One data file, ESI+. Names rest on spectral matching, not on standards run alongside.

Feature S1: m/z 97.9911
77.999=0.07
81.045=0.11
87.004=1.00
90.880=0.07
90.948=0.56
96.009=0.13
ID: No annotation. Eluted at 252 s.

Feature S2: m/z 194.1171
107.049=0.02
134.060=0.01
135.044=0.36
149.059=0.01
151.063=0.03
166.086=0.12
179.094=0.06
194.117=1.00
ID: Composition C11H16NO2+; not identified further. Eluted at 259 s.
Peak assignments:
- 107.049 C7H7O+ (loss of C4H9NO)
- 135.044 C8H7O2+ (loss of C3H9N)
- 166.086 C9H12NO2+ (loss of C2H4)
- 179.094 C10H13NO2+•
- 194.117 precursor
Structure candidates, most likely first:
- 0.24 Ethyl 4-(dimethylamino)benzoate, CCOC(=O)c1ccc(N(C)C)cc1 as [M+H]+
- 0.07 2-ethoxy-4-[1-hydroxy-2-(methylamino)ethyl]phenol, CCOc1cc(C(O)CNC)ccc1O as [M+H-H2O]+
- 0.69 none of these

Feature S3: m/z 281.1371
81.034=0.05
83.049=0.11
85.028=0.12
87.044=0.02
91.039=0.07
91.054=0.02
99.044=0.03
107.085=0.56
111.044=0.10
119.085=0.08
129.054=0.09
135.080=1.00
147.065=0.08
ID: Composition C15H21O5+; not identified further. Eluted at 267 s.
Peak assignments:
- 81.034 C5H5O+
- 83.049 C5H7O+
- 85.028 C4H5O2+
- 91.039 C3H7O3+
- 107.085 C8H11+
- 111.044 C6H7O2+
- 119.085 C9H11+
- 129.054 C6H9O3+
- 135.080 C9H11O+
- 147.065 C6H11O4+
Structure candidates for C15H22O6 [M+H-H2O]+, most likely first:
- 0.09 Cc1ccc(C2OC(CO)C(O)C(C(O)CO)O2)cc1C
- 0.05 Cc1ccc(C2OCC(O)C(C(O)C(O)CO)O2)c(C)c1
- 0.86 none of these

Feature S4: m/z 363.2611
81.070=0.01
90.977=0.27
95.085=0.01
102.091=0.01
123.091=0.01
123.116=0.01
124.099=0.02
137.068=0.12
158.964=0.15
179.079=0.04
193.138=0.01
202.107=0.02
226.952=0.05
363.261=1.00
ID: Unassigned. Eluted at 278 s.

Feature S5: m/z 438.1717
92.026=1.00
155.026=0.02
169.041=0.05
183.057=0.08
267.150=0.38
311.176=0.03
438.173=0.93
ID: No confident match or formula. Eluted at 292 s.

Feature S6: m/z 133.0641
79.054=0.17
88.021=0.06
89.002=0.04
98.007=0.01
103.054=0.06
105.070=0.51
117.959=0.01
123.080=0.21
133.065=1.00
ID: Composition C9H9O+; not identified further. Class: Benzene and substituted derivatives. Eluted at 297 s.
Peak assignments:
- 79.054 C6H7+ (loss of C3H2O)
- 103.054 C8H7+ (loss of CH2O)
- 105.070 C8H9+ (loss of CO)
- 133.065 precursor

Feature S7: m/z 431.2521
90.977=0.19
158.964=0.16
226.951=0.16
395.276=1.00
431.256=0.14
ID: Unknown. Eluted at 322 s.

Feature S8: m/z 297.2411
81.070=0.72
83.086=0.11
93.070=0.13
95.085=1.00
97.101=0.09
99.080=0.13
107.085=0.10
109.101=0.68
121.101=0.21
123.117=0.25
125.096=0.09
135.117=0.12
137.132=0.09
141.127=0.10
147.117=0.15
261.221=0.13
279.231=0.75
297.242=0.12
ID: Composition C18H33O3+; not identified further. Eluted at 328 s.
Peak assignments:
- 81.070 C6H9+
- 83.086 C6H11+
- 93.070 C7H9+
- 95.085 C7H11+
- 97.101 C7H13+
- 99.080 C6H11O+
- 107.085 C8H11+
- 109.101 C8H13+
- 121.101 C9H13+
- 123.117 C9H15+
- 125.096 C8H13O+
- 135.117 C10H15+
- 137.132 C10H17+
- 141.127 C9H17O+
- 147.117 C11H15+
- 261.221 C18H29O+ (loss of 2 H2O)
- 279.231 C18H31O2+ (loss of H2O)
- 297.242 precursor

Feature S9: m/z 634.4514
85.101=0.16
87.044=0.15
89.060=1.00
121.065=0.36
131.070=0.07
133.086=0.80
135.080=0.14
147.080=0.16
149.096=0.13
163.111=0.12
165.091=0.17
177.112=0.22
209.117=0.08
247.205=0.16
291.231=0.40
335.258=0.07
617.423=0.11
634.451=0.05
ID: C33H60O10, seen as [M+NH4]+. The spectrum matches Nonoxynol-9, CCCCCCCCCc1ccc(OCCOCCOCCOCCOCCOCCOCCOCCOCCO)cc1 (MSI level 2). Eluted at 340 s.
Peak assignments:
- 85.101 C6H13+
- 87.044 C4H7O2+
- 89.060 C4H9O2+
- 121.065 C8H9O+
- 131.070 C6H11O3+
- 133.086 C6H13O3+
- 135.080 C9H11O+
- 147.080 C10H11O+
- 149.096 C10H13O+
- 163.111 C11H15O+
- 165.091 C10H13O2+
- 177.112 C8H17O4+
- 209.117 C12H17O3+
- 247.205 C17H27O+
- 291.231 C19H31O2+
- 335.258 C21H35O3+
- 617.423 C33H61O10+ (loss of NH3)
- 634.451 precursor

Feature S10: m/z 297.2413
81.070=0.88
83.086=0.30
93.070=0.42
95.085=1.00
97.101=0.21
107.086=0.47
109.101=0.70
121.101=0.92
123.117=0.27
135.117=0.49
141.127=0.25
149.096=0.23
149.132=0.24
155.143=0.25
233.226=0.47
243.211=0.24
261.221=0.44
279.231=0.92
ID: Composition C18H33O3+; not identified further. Eluted at 340 s.
Peak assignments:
- 81.070 C6H9+
- 83.086 C6H11+
- 93.070 C7H9+
- 95.085 C7H11+
- 97.101 C7H13+
- 107.086 C8H11+
- 109.101 C8H13+
- 121.101 C9H13+
- 123.117 C9H15+
- 135.117 C10H15+
- 141.127 C9H17O+
- 149.096 C10H13O+
- 149.132 C11H17+
- 155.143 C10H19O+
- 233.226 C17H29+ (loss of CH2O2 + H2O)
- 243.211 C18H27+ (loss of 3 H2O)
- 261.221 C18H29O+ (loss of 2 H2O)
- 279.231 C18H31O2+ (loss of H2O)

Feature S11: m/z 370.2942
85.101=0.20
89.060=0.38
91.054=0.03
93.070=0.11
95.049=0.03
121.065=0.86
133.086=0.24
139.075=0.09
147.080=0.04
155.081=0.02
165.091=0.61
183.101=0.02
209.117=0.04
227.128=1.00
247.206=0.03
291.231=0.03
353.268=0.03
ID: Likely formula C21H36O4 ([M+NH4]+, ion C21H40NO4+). Class: Phenol ethers. Eluted at 341 s.
Peak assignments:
- 85.101 C6H13+
- 93.070 C7H9+
- 121.065 C8H9O+
- 139.075 C8H11O2+
- 147.080 C10H11O+
- 165.091 C10H13O2+
- 227.128 C12H19O4+
Structure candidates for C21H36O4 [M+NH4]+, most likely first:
- 0.29 CCCCCCC(C)(C)c1ccc(OCCOCCOCCO)cc1
- 0.71 none of these

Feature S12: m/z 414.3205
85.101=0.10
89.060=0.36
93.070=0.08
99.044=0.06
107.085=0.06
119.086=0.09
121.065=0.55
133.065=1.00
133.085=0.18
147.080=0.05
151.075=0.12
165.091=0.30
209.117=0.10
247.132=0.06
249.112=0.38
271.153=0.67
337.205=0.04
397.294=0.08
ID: Likely formula C23H40O5 ([M+NH4]+, ion C23H44NO5+). Eluted at 345 s.
Peak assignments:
- 85.101 C6H13+
- 93.070 C7H9+
- 99.044 C5H7O2+
- 107.085 C8H11+
- 119.086 C9H11+
- 121.065 C8H9O+
- 133.065 C9H9O+
- 147.080 C10H11O+
- 151.075 C9H11O2+
- 165.091 C10H13O2+
- 209.117 C12H17O3+
- 271.153 C14H23O5+
- 397.294 C23H41O5+ (loss of NH3)
Structure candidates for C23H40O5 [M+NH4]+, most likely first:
- 0.30 CCCCCCC(C)(C)c1ccc(OCCOCCOCCOCCO)cc1
- 0.70 none of these

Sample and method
Organism or sample type: Homo sapiens
Instrument: Q Exactive
Preparation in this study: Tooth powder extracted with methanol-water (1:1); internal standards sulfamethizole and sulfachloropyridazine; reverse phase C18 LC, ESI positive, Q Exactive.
Extract: methanol-water (1:1)
Material: tooth powder
Method: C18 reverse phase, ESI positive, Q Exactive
Clinical group: no disease reported
Data set: phase2 1000 teeth
